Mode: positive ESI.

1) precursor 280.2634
major [> 15 %]: [81.070 [C6H9+ loss of C12H25NO],83.086 [C6H11+ loss of C12H23NO],95.086 [C7H11+ loss of C11H23NO],97.102 [C7H13+ loss of C11H21NO],107.086 [C8H11+ loss of C10H23NO],109.101 [C8H13+ loss of C10H21NO],121.101 [C9H13+ loss of C9H21NO],123.117 [C9H15+ loss of C9H19NO],133.101,135.117 [C10H15+ loss of C8H19NO],137.132 [C10H17+ loss of C8H17NO],147.117 [C11H15+ loss of C7H19NO],149.132 [C11H17+ loss of C7H17NO],161.132,219.076,245.226 [C18H29+ loss of H2O + NH3],263.236 [C18H31O+ loss of NH3],280.263 [C18H34NO+ precursor]]
Assignment: Ion formula C18H34NO+; adduct and structure open. (p = 0.99). Elutes at 7.2 min.

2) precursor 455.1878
major [> 15 %]: [89.060 [C4H9O2+],133.086,239.089,455.188 [C20H32NaO10+ precursor]]
minor [≤ 15 %]: [86.097,87.044 [C4H7O2+],103.076 [C5H11O2+],117.091 [C6H13O2+],131.070 [C6H11O3+],155.072,173.081 [C8H13O4+],175.097 [C8H15O4+],177.112 [C8H17O4+],219.076,240.096]
Assignment: Ion formula C20H32NaO10+; adduct and structure open. Class: Carboxylic acids and derivatives. Another ion of the same compound would help confirm this. (p = 0.91). Elutes at 3.2 min.

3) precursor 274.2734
major [> 15 %]: [274.274 [C16H36NO2+ precursor]]
minor [≤ 15 %]: [88.076,102.092,106.086,115.965,208.886,209.878,210.221 [C14H28N+ loss of C2H8O2],211.894,220.887,228.235 [C14H30NO+ loss of C2H6O],230.250 [C14H32NO+ loss of C2H4O],236.879,239.891,252.945,256.263 [C16H34NO+ loss of H2O],257.271,269.899]
Assignment: Ion formula C16H36NO2+; adduct and structure open. (p = 0.95). Elutes at 10.9 min.

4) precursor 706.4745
major [> 15 %]: [85.102 [C6H13+],87.044 [C4H7O2+],89.060 [C4H9O2+],103.076 [C5H11O2+],121.065 [C8H9O+],133.086,147.080 [C10H11O+],165.091 [C10H13O2+],177.112 [C8H17O4+],205.107 [C9H17O5+],247.205 [C17H27O+],291.231 [C19H31O2+],292.234,359.028,706.473 [C36H68NO12+ precursor]]
minor [≤ 15 %]: [117.055 [C5H9O3+],131.070 [C6H11O3+],248.209]
Assignment: C36H68NO12+; most likely C36H64O12 as [M+NH4]+. No structure assigned. (p = 0.91). Elutes at 7.2 min.
Possible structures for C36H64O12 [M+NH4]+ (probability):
  CCCCCCCCCc1ccc(OCCOCCOCCOCCOCCOCCOCCOCCOCCOCCC(=O)O)cc1, p=25%
  CCCCCCCCCc1ccc(OCCOCCOCCOCCOCCOCCOCCOCCOCCOCC(=O)OC)cc1, p=4%
  something else, p=71%

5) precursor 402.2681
major [> 15 %]: [89.060 [C4H9O2+],103.076 [C5H11O2+],133.086,147.101 [C7H15O3+],149.071,177.112 [C8H17O4+],182.190 [C12H24N+],385.242 [C17H37O9+ loss of NH3]]
minor [≤ 15 %]: [90.063,104.079,123.092,134.089,183.194,193.097,386.246]
Assignment: Ion formula C17H40NO9+; adduct and structure open. Class: Organooxygen compounds. (p = 1.00). Elutes at 2.5 min.

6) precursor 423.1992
major [> 15 %]: [423.198 [C20H32NaO8+ precursor]]
minor [≤ 15 %]: [83.050 [C5H7O+],87.045 [C4H7O2+],89.061 [C4H9O2+],103.076 [C5H11O2+],111.044 [C6H7O2+],113.061 [C6H9O2+],123.093,129.056 [C6H9O3+],129.092 [C7H13O2+],149.073,155.070,156.076,173.081,208.102,217.110 [C10H17O5+]]
Assignment: C20H32NaO8+; most likely C20H32O8 as [M+Na]+. No structure assigned. Another ion of the same compound would help confirm this. (p = 0.92). Elutes at 5.2 min.

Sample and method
Organism or sample type: Homo sapiens
Mass spectrometer: Q Exactive
Preparation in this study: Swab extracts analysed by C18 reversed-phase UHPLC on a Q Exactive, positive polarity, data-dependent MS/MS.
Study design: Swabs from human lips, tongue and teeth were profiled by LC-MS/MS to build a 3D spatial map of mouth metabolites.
Method: C18 RP-UHPLC, Q Exactive, positive mode
Material: mouth swab
Dataset: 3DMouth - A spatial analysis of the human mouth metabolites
